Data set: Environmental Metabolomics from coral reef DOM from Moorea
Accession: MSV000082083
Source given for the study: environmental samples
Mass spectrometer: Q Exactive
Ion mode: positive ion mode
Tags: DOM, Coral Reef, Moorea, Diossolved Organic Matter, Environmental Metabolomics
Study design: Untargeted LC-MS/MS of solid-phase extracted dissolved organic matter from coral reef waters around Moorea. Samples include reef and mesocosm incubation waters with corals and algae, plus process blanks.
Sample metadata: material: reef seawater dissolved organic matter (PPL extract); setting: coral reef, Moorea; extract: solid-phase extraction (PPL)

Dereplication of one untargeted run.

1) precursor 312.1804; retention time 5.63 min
(75.0444 15.9) = C3H7O2+ / (101.0598 54.2) = C5H9O2+ / (117.0547 35.7) = C5H9O3+
(129.0547 52.8) = C6H9O3+ / (148.1121 22.8) / (149.0599 23.0) = C9H9O2+
(149.0963 42.6) = C10H13O+ / (166.1229 100.0) = C10H16NO+ / (177.0548 15.9)
(217.1225 14.3) = C14H17O2+ (loss of C2H9NO3) / (231.1387 18.7) = C15H19O2+ (loss of CH7NO3) / (259.1331 31.6) = C16H19O3+ (loss of 2 H2O + NH3)
(262.1447 14.7) = C15H20NO3+ (loss of CH6O2) / (277.1437 52.5) = C16H21O4+ (loss of H2O + NH3) / (280.1190 25.6)
(280.1546 17.6) = C15H22NO4+ (loss of CH4O) / (294.1703 67.9) = C16H24NO4+ (loss of H2O) / (295.1544 34.7) = C16H23O5+ (loss of NH3)
Ion formula C16H26NO5+; adduct and structure open.

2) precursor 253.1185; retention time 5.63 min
(133.0761 2.8) = C8H9N2+ / (134.0839 1.4) / (145.0760 1.1)
(147.0554 2.5) = C8H7N2O+ / (161.0711 31.1) = C9H9N2O+ (loss of C3H8O3) / (189.0660 6.1) = C10H9N2O2+ (loss of C2H8O2)
(193.0974 10.9) = C10H13N2O2+ (loss of C2H4O2) / (194.1051 8.3) = C10H14N2O2+• / (221.0924 19.3) = C11H13N2O3+ (loss of CH4O)
(253.1184 100.0) = C12H17N2O4+ precursor
Ion formula C12H17N2O4+; adduct and structure open.

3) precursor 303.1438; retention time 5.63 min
(129.0183 100.0) = C5H5O4+ / (139.0027 11.0) / (147.0289 5.8) = C5H7O5+
(157.0134 22.0) = C6H5O5+ / (183.0655 12.1) = C9H11O4+ / (185.0810 47.3) = C9H13O4+
(203.0912 8.5) = C9H15O5+ / (247.0968 7.4) / (285.1362 3.1)
Ion formula C14H23O7+; adduct and structure open. Class: Carboxylic acids and derivatives.

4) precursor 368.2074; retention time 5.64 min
(97.0649 3.7) / (121.1013 6.1) = C9H13+ / (123.0805 5.6) = C8H11O+
(129.0183 8.2) = C5H5O4+ / (131.0856 5.6) / (139.0755 10.3) = C8H11O2+
(143.0342 5.4) = C6H7O4+ / (148.1122 29.1) = C10H14N+ / (149.0963 18.8) = C10H13O+
(156.1023 3.7) / (166.1229 100.0) = C10H16NO+ / (167.1069 5.7) = C10H15O2+
(185.0811 9.2) = C9H13O4+ / (217.1067 3.2) / (332.1865 4.0) = C19H26NO4+ (loss of 2 H2O)
(350.1970 46.0) = C19H28NO5+ (loss of H2O)
Likely formula C19H29NO6 ([M+H]+, ion C19H30NO6+).

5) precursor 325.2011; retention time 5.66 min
(81.0702 39.3) = C6H9+ / (107.0857 37.3) = C8H11+ / (119.0857 37.2) = C9H11+
(133.1013 48.2) = C10H13+ / (147.0806 46.0) = C10H11O+ / (148.0840 48.1)
(157.1013 46.8) = C12H13+ / (161.0963 56.6) = C11H13O+ / (169.1012 40.4) = C13H13+
(187.1119 36.6) / (197.1328 47.4) = C15H17+ / (211.1485 89.9) = C16H19+
(215.1434 36.3) = C15H19O+ / (229.1589 59.7) = C16H21O+ (loss of C2H8O4) / (239.1435 57.2) = C17H19O+ (loss of CH10O4)
(257.1540 100.0) = C17H21O2+ (loss of CH8O3) / (275.1644 42.9) = C17H23O3+ (loss of CH6O2) / (289.1799 67.5) = C18H25O3+ (loss of 2 H2O)
Likely formula C18H28O5 ([M+H]+, ion C18H29O5+).

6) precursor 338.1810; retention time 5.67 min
(91.0755 19.9) = C4H11O2+ / (129.0184 100.0) = C5H5O4+ / (147.0291 6.2) = C5H7O5+
(157.0134 5.5) = C6H5O5+ / (183.0655 7.0) = C9H11O4+ / (185.0811 79.2) = C9H13O4+
(196.1203 3.2) / (203.0916 26.3) = C9H15O5+ / (242.1264 4.1)
(246.1192 3.6) / (257.1377 4.6) / (270.1213 4.0)
(285.1337 3.5) / (288.1275 3.5) / (303.1442 22.5) = C14H23O7+ (loss of H2O + NH3)
(306.1347 3.2)
Likely formula C14H24O8 ([M+NH4]+, ion C14H28NO8+). Class: Carboxylic acids and derivatives.

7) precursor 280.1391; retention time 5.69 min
(101.0234 7.2) = C4H5O3+ / (111.0077 4.6) = C5H3O3+ / (129.0183 100.0) = C5H5O4+
(139.0027 6.6) / (143.0340 48.5) = C6H7O4+ / (171.0289 7.6)
(185.0809 87.5) = C9H13O4+ (loss of C2H9NO3) / (203.0914 9.0) = C9H15O5+ (loss of C2H7NO2) / (217.1073 19.1) = C10H17O5+ (loss of CH5NO2)
Likely formula C11H18O7 ([M+NH4]+, ion C11H22NO7+). Class: Carboxylic acids and derivatives.
Possible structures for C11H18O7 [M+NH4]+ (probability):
- CCCCOC(=O)CC(O)(CC(=O)OC)C(=O)O (in silico): 0.07
- CCCCOC(=O)CC(O)(CC(=O)O)C(=O)OC (in silico): 0.06
- other: 0.87

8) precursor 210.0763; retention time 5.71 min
(115.0755 3.6) / (150.0903 3.2) / (154.0501 100.0) = C7H8NO3+ (loss of C3H4O)
(178.0853 3.6) / (196.0606 42.5) = C9H10NO4+ (loss of CH2) / (210.0764 52.6) = C10H12NO4+ precursor
Ion formula C10H12NO4+; adduct and structure open.

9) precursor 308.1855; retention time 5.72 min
(105.0700 11.8) = C8H9+ / (131.0857 18.8) / (143.0857 19.6) = C11H11+
(145.1014 17.9) / (157.1014 23.3) = C12H13+ / (171.1170 11.5) = C13H15+
(185.0965 12.8) / (185.1326 30.8) = C14H17+ / (199.1120 14.7) = C14H15O+
(199.1484 35.1) = C15H19+ / (209.1328 21.9) = C16H17+ (loss of CH9NO4) / (213.1277 21.8) = C15H17O+ (loss of C2H9NO3)
(217.1590 18.8) = C15H21O+ (loss of C2H5NO3) / (227.1434 45.6) = C16H19O+ (loss of CH7NO3) / (237.1276 11.1) = C17H17O+ (loss of H9NO3)
(245.1538 35.3) = C16H21O2+ (loss of CH5NO2) / (255.1384 31.2) = C17H19O2+ (loss of 2 H2O + NH3) / (291.1592 100.0) = C17H23O4+ (loss of NH3)
Ion formula C17H26NO4+; adduct and structure open.

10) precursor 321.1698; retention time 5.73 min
(91.0754 4.3) = C4H11O2+ / (111.0077 3.6) / (119.0857 3.4)
(129.0184 100.0) = C5H5O4+ / (139.0027 10.4) / (147.0290 10.8) = C5H7O5+
(157.0134 21.1) = C6H5O5+ / (185.0811 46.8) = C9H13O4+ / (203.0914 10.9) = C9H15O5+
(225.1279 3.2) / (243.1380 3.1) / (321.1698 3.8) = C18H25O5+ precursor
Ion formula C18H25O5+; adduct and structure open.

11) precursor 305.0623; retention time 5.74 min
(84.0445 7.2) = C4H6NO+ / (96.0444 4.4) = C5H6NO+ / (109.0523 4.2)
(112.0220 3.0) / (112.0394 18.8) = C5H6NO2+ / (140.0165 26.2) = C6H6NOS+
(142.0322 11.1) = C6H8NOS+ / (144.0656 21.2) = C6H10NO3+ / (156.0656 8.3) = C7H10NO3+
(157.0610 4.0) / (158.0272 3.3) / (168.0115 7.1) = C7H6NO2S+
(188.0199 6.8) = C7H10NOS2+ / (211.0715 8.9) = C9H11N2O4+ (loss of C2H6S2) / (227.1433 3.4)
(229.0645 3.5) / (257.0592 100.0) = C10H13N2O4S+ (loss of CH4S)
Ion formula C11H17N2O4S2+; adduct and structure open.

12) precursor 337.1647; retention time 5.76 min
(95.0492 100.0) = C6H7O+ / (143.0857 25.1) = C11H11+ / (157.1012 23.3) = C12H13+
(171.1169 22.1) = C13H15+ / (183.1169 22.3) = C14H15+ / (195.1170 35.3) = C15H15+
(197.1327 29.8) = C15H17+ / (199.1120 27.1) = C14H15O+ / (213.1276 35.1) = C15H17O+
(223.1125 27.6) = C16H15O+ / (225.1279 24.0) = C16H17O+ / (227.1069 28.5) = C15H15O2+
(241.1225 59.3) = C16H17O2+ (loss of C2H8O4) / (259.1335 40.8) = C16H19O3+ (loss of C2H6O3) / (269.1172 52.2) = C17H17O3+ (loss of CH8O3)
(287.1277 34.5) = C17H19O4+ (loss of CH6O2) / (319.1562 21.2) / (337.1650 39.1) = C18H25O6+ precursor
Likely formula C18H24O6 ([M+H]+, ion C18H25O6+).

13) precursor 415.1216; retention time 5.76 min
(89.0600 3.1) = C4H9O2+ / (95.0490 2.1) = C6H7O+ / (101.0599 35.3) = C5H9O2+
(117.0551 2.4) = C5H9O3+ / (119.0856 2.3) = C9H11+ / (121.0649 2.0) = C8H9O+
(123.0804 2.1) = C8H11O+ / (141.0525 6.9) = C5H10NaO3+ / (153.1385 2.1)
(215.0163 6.0) = C6H8NaO7+ / (225.0738 26.1) = C9H14NaO5+ / (251.0522 2.2) = C10H12NaO6+
(255.0479 3.8) = C9H12NaO7+ / (269.0631 6.3) = C10H14NaO7+ / (297.0582 24.6) = C11H14NaO8+
(315.0685 45.5) = C11H16NaO9+ / (369.1161 30.5) = C15H22NaO9+ (loss of CH2O2) / (415.1214 100.0) = C16H24NaO11+ precursor
Likely formula C16H24O11 ([M+Na]+, ion C16H24NaO11+).

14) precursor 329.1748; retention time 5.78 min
(95.0492 11.9) = C6H7O+ / (95.0856 10.2) = C7H11+ / (99.0441 29.7) = C5H7O2+
(117.0547 12.6) = C5H9O3+ / (123.0805 8.1) = C8H11O+ / (131.0856 14.3)
(143.0857 16.4) = C11H11+ / (145.1013 8.0) / (159.0807 12.0) = C11H11O+
(187.0754 11.0) = C12H11O2+ / (215.1069 9.1) = C14H15O2+ / (217.0859 18.0) = C13H13O3+
(233.0812 8.3) = C13H13O4+ (loss of C7H12) / (235.0961 14.6) = C13H15O4+ (loss of C7H10) / (265.1598 8.1) = C19H21O+ (loss of CH2O2 + H2O)
(283.1697 11.7) = C19H23O2+ (loss of CH2O2) / (311.1641 100.0) = C20H23O3+ (loss of H2O) / (329.1760 16.4) = C20H25O4+ precursor
Ion formula C20H25O4+; adduct and structure open.

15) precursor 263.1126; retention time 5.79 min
(101.0234 8.0) = C4H5O3+ / (111.0077 5.4) = C5H3O3+ / (119.0340 5.4) = C4H7O4+
(129.0183 100.0) = C5H5O4+ / (139.0027 16.5) / (143.0340 38.9) = C6H7O4+
(157.0133 14.0) / (171.0290 11.9) / (185.0810 41.1) = C9H13O4+ (loss of C2H6O3)
Likely formula C11H18O7 ([M+H]+, ion C11H19O7+). Class: Carboxylic acids and derivatives.
Possible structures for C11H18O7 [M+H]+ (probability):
- CCCCOC(=O)CC(O)(CC(=O)OC)C(=O)O (in silico): 0.05
- CCCCOC(=O)CC(O)(CC(=O)O)C(=O)OC (in silico): 0.04
- CCCOC(=O)CC(O)(CC(=O)OC)C(=O)OC: 0.03
- other: 0.88

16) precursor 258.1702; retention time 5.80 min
(75.0444 13.5) = C3H7O2+ / (91.0543 13.9) = C7H7+ / (93.0700 7.9) = C7H9+
(95.0856 16.5) = C7H11+ / (105.0700 10.5) = C8H9+ / (109.1013 14.7) = C8H13+
(119.0857 38.3) = C9H11+ / (137.0963 100.0) = C9H13O+ / (147.0806 9.1) = C10H11O+
(165.0913 82.3) = C10H13O2+ (loss of C3H11NO2) / (179.1069 13.7) = C11H15O2+ (loss of C2H9NO2) / (180.1384 7.1) = C11H18NO+ (loss of C2H6O3)
(195.1382 7.7) = C12H19O2+ (loss of CH5NO2) / (197.1174 50.2) = C11H17O3+ (loss of C2H7NO) / (208.1335 73.4) = C12H18NO2+ (loss of CH6O2)
(226.1441 52.8) = C12H20NO3+ (loss of CH4O) / (241.1437 12.0) = C13H21O4+ (loss of NH3) / (258.1700 26.3) = C13H24NO4+ precursor
Ion formula C13H24NO4+; adduct and structure open.

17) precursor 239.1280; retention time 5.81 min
(83.0493 10.8) = C5H7O+ / (109.0649 9.5) = C7H9O+ / (119.0856 12.0) = C9H11+
(123.0441 21.4) = C7H7O2+ / (133.1013 18.2) = C10H13+ / (137.0962 11.6) = C9H13O+
(151.0392 25.7) = C8H7O3+ (loss of C5H12O) / (161.0963 24.9) = C11H13O+ (loss of C2H6O3) / (179.0713 13.0) = C10H11O3+ (loss of C3H8O)
(179.1068 100.0) = C11H15O2+ (loss of C2H4O2) / (183.0654 17.3) = C9H11O4+ (loss of C4H8) / (189.0912 16.1) = C12H13O2+ (loss of CH6O2)
(193.1225 10.4) = C12H17O2+ (loss of CH2O2) / (203.1068 12.8) = C13H15O2+ (loss of 2 H2O) / (207.0658 10.5)
(207.1017 38.4) = C12H15O3+ (loss of CH4O) / (221.1173 17.9) = C13H17O3+ (loss of H2O) / (239.1265 22.5) = C13H19O4+ precursor
Ion formula C13H19O4+; adduct and structure open.

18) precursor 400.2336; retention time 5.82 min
(97.0649 3.5) / (121.1013 5.5) = C9H13+ / (123.0805 8.5) = C8H11O+
(131.0856 5.7) / (139.0755 15.4) = C8H11O2+ / (148.1122 26.3) = C10H14N+
(149.0963 21.6) = C10H13O+ / (156.1022 4.6) = C8H14NO2+ / (166.1228 100.0) = C10H16NO+
(167.1068 8.0) = C10H15O2+ / (184.1335 4.4) = C10H18NO2+ / (216.1234 3.9)
(364.2124 52.7) = C20H30NO5+ (loss of 2 H2O) / (382.2231 9.9) = C20H32NO6+ (loss of H2O)
Ion formula C20H34NO7+; adduct and structure open.

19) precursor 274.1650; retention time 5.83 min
(100.0758 25.6) = C5H10NO+ / (115.0755 25.8) = C6H11O2+ / (126.0915 16.4) = C7H12NO+
(129.0911 6.0) = C7H13O2+ / (158.1178 100.0) = C8H16NO2+ / (161.0964 8.0) = C11H13O+
(168.1021 39.3) = C9H14NO2+ / (174.1128 11.8) = C8H16NO3+ / (179.1069 7.2) = C11H15O2+ (loss of C2H9NO3)
(189.0913 6.4) = C12H13O2+ (loss of CH11NO3) / (193.1230 4.7) = C12H17O2+ (loss of CH7NO3) / (200.1283 56.0) = C10H18NO3+ (loss of C3H6O2)
(207.0658 4.7) / (207.1017 7.3) = C12H15O3+ (loss of CH9NO2) / (232.1546 39.9) = C11H22NO4+ (loss of C2H2O)
(239.1280 6.4) = C13H19O4+ (loss of H2O + NH3) / (242.1389 57.9) = C12H20NO4+ (loss of CH4O) / (274.1638 6.0) = C13H24NO5+ precursor
Ion formula C13H24NO5+; adduct and structure open.

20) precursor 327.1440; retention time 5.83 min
(99.0442 17.9) = C5H7O2+ / (125.0599 13.9) = C7H9O2+ / (137.0599 58.0) = C8H9O2+
(187.1119 19.9) = C13H15O+ / (189.0912 17.7) = C12H13O2+ / (203.1069 23.8) = C13H15O2+
(205.1226 16.7) = C13H17O2+ / (213.0913 34.8) = C14H13O2+ / (217.0863 14.0) = C13H13O3+
(231.1020 72.3) = C14H15O3+ (loss of C2H8O4) / (233.1176 29.1) = C14H17O3+ (loss of C2H6O4) / (241.0863 32.8) = C15H13O3+ (loss of CH10O4)
(249.1124 31.6) = C14H17O4+ (loss of C2H6O3) / (259.0967 100.0) = C15H15O4+ (loss of CH8O3) / (267.1225 17.1) = C14H19O5+ (loss of C2H4O2)
(277.1072 67.2) = C15H17O5+ (loss of CH6O2) / (295.1171 46.3) = C15H19O6+ (loss of CH4O) / (313.1280 51.3) = C15H21O7+ (loss of CH2)
Likely formula C16H22O7 ([M+H]+, ion C16H23O7+).

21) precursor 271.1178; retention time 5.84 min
(87.0441 4.8) = C4H7O2+ / (111.0441 7.7) = C6H7O2+ / (113.0234 4.9) = C5H5O3+
(139.0027 27.1) / (155.0341 81.0) = C7H7O4+ / (157.0134 16.2) = C6H5O5+
(161.0963 4.6) = C11H13O+ / (165.0913 5.6) = C10H13O2+ / (169.0497 30.9) = C8H9O4+
(171.0290 24.3) = C7H7O5+ / (179.0709 4.5) = C10H11O3+ (loss of C3H8O3) / (183.0290 100.0) = C8H7O5+ (loss of C5H12O)
(193.0861 8.5) = C11H13O3+ (loss of C2H6O3) / (193.1226 4.5) = C12H17O2+ (loss of CH2O4) / (197.0447 9.4) = C9H9O5+ (loss of C4H10O)
(197.1329 4.7) / (215.0552 40.3) = C9H11O6+ (loss of C4H8) / (271.1163 34.8) = C13H19O6+ precursor
Ion formula C13H19O6+; adduct and structure open.

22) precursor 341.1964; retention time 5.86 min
(95.0855 27.4) = C7H11+ / (105.0699 37.0) = C8H9+ / (131.0855 28.6)
(145.1012 31.4) / (147.1169 100.0) = C11H15+ / (149.0962 42.5) = C10H13O+
(157.1012 69.9) = C12H13+ / (161.1325 52.1) = C12H17+ / (171.1169 35.3) = C13H15+
(185.1326 30.1) = C14H17+ / (189.1274 30.0) = C13H17O+ / (195.1169 52.8) = C15H15+
(209.1326 53.8) = C16H17+ / (213.1274 28.9) = C15H17O+ / (221.1538 33.3) = C14H21O2+
(227.1431 48.0) = C16H19O+ / (231.1381 34.4) = C15H19O2+ / (255.1379 33.3) = C17H19O2+ (loss of CH10O4)
Ion formula C18H29O6+; adduct and structure open.

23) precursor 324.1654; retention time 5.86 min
(101.0234 3.9) / (113.0234 6.4) = C5H5O3+ / (129.0183 57.6) = C5H5O4+
(139.0027 6.4) / (143.0341 31.6) = C6H7O4+ / (155.0340 12.7) = C7H7O4+
(157.0134 4.1) = C6H5O5+ / (169.0496 3.9) / (171.0289 11.0) = C7H7O5+
(183.0290 24.8) / (185.0811 46.2) / (187.0603 4.4)
(215.0552 29.2) / (217.1073 10.2) = C10H17O5+ / (229.1070 4.8) = C11H17O5+ (loss of C2H9NO3)
(257.1024 4.0) / (271.1176 100.0) = C13H19O6+ (loss of 2 H2O + NH3) / (289.1269 7.7)
Likely formula C13H22O8 ([M+NH4]+, ion C13H26NO8+). Class: Carboxylic acids and derivatives.

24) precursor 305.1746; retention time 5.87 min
(105.0700 28.8) = C8H9+ / (131.0857 34.0) / (143.0857 37.0) = C11H11+
(157.1014 100.0) = C12H13+ / (171.1170 45.8) = C13H15+ / (183.1170 29.9) = C14H15+
(185.1326 40.7) = C14H17+ / (195.1170 50.9) = C15H15+ / (199.1483 28.6) = C15H19+
(209.1330 53.0) = C16H17+ (loss of C2H8O4) / (213.1277 44.8) = C15H17O+ (loss of C3H8O3) / (227.1434 67.5) = C16H19O+ (loss of C2H6O3)
(231.1382 53.8) = C15H19O2+ (loss of C3H6O2) / (255.1384 46.1) = C17H19O2+ (loss of CH6O2) / (273.1490 28.9) = C17H21O3+ (loss of CH4O)
(287.1020 28.8) / (287.1643 36.0) = C18H23O3+ (loss of H2O) / (305.1750 39.3) = C18H25O4+ precursor
Ion formula C18H25O4+; adduct and structure open.

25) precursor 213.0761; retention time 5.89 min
(83.0493 16.1) = C5H7O+ / (93.0700 13.8) = C7H9+ / (95.0492 17.3) = C6H7O+
(107.0856 16.5) = C8H11+ / (121.0649 9.3) = C8H9O+ (loss of C2H4O4) / (135.0805 28.3) = C9H11O+ (loss of CH2O4)
(153.0548 20.5) = C8H9O3+ (loss of C2H4O2) / (153.0911 19.5) / (163.0391 25.5) = C9H7O3+ (loss of CH6O2)
(163.0755 18.5) / (165.0184 10.5) = C8H5O4+ (loss of C2H8O) / (180.0419 82.1) = C9H8O4+•
(181.0498 25.4) = C9H9O4+ (loss of CH4O) / (181.0859 14.4) / (183.0290 17.4) = C8H7O5+ (loss of C2H6)
(195.0654 73.7) = C10H11O4+ (loss of H2O) / (198.0524 54.5) = C9H10O5+• / (213.0760 100.0) = C10H13O5+ precursor
Likely formula C10H12O5 ([M+H]+, ion C10H13O5+).

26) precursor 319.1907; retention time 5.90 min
(111.0442 21.4) = C6H7O2+ / (129.0184 3.3) = C5H5O4+ / (151.0756 3.9) = C9H11O2+
(157.1014 4.0) = C12H13+ / (158.0605 4.8) / (161.0963 5.0) = C11H13O+
(164.0704 3.5) / (171.1169 3.4) = C13H15+ / (175.1120 3.2) = C12H15O+
(199.1122 3.0) = C14H15O+ / (207.1383 4.6) = C13H19O2+ / (213.1278 3.2) = C15H17O+
(231.1015 3.4) = C14H15O3+ (loss of C5H12O) / (241.1229 3.6) = C16H17O2+ (loss of C3H10O2) / (273.1852 3.2) = C18H25O2+ (loss of CH2O2)
(287.1025 13.3) / (291.1955 42.4) = C18H27O3+ (loss of CO) / (319.1906 100.0) = C19H27O4+ precursor
Ion formula C19H27O4+; adduct and structure open.

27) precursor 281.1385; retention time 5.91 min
(129.0183 47.7) = C5H5O4+ / (130.0217 33.3) / (143.0341 44.5) = C6H7O4+
(144.0374 49.4) / (153.0912 34.9) = C9H13O2+ / (161.0964 38.5) = C11H13O+
(175.1120 39.6) = C12H15O+ / (177.0913 53.8) = C11H13O2+ / (186.0845 58.7)
(189.0910 44.0) = C12H13O2+ (loss of C3H8O3) / (203.1069 98.5) = C13H15O2+ (loss of C2H6O3) / (217.1230 38.8) = C14H17O2+ (loss of CH2O2 + H2O)
(221.1166 67.9) = C13H17O3+ (loss of C2H4O2) / (231.1021 41.8) = C14H15O3+ (loss of CH6O2) / (235.1328 41.9) = C14H19O3+ (loss of CH2O2)
(249.1131 35.1) = C14H17O4+ (loss of CH4O) / (263.1282 47.0) = C15H19O4+ (loss of H2O) / (281.1380 100.0) = C15H21O5+ precursor
Ion formula C15H21O5+; adduct and structure open.

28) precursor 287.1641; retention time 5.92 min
(131.0856 5.1) / (135.0441 11.9) = C8H7O2+ / (157.1014 5.6) = C12H13+
(159.0807 7.7) = C11H11O+ / (173.0965 4.6) = C12H13O+ / (177.0913 5.2) = C11H13O2+
(185.0963 4.3) = C13H13O+ / (195.1015 4.4) = C11H15O3+ (loss of C7H8) / (195.1172 5.4) = C15H15+ (loss of C3H8O3)
(209.1329 5.4) = C16H17+ (loss of C2H6O3) / (213.0914 13.0) = C14H13O2+ (loss of C4H10O) / (213.1273 12.8) = C15H17O+ (loss of C3H6O2)
(227.1432 8.7) = C16H19O+ (loss of C2H4O2) / (228.1962 5.7) / (231.1019 34.6) = C14H15O3+ (loss of C4H8)
(255.1391 5.6) = C17H19O2+ (loss of CH4O) / (269.1545 18.5) = C18H21O2+ (loss of H2O) / (287.1643 100.0) = C18H23O3+ precursor
Ion formula C18H23O3+; adduct and structure open.

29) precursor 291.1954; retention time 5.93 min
(81.0701 25.2) = C6H9+ / (93.0700 25.1) = C7H9+ / (107.0856 30.1) = C8H11+
(119.0857 25.4) = C9H11+ / (131.0856 26.1) / (135.0806 27.5) = C9H11O+
(143.0858 28.9) = C11H11+ / (145.1013 69.1) / (157.1013 49.8) = C12H13+
(159.1170 29.7) = C12H15+ / (163.1119 28.0) = C11H15O+ / (171.1169 34.0) = C13H15+
(199.1484 49.8) = C15H19+ (loss of C3H8O3) / (213.1639 33.4) = C16H21+ (loss of C2H6O3) / (241.1591 56.9) = C17H21O+ (loss of CH6O2)
(259.1691 39.3) = C17H23O2+ (loss of CH4O) / (273.1851 38.6) = C18H25O2+ (loss of H2O) / (291.1970 100.0) = C18H27O3+ precursor
Ion formula C18H27O3+; adduct and structure open. Co-elutes with 26, which gives this ion as a fragment: possibly formed in the source.
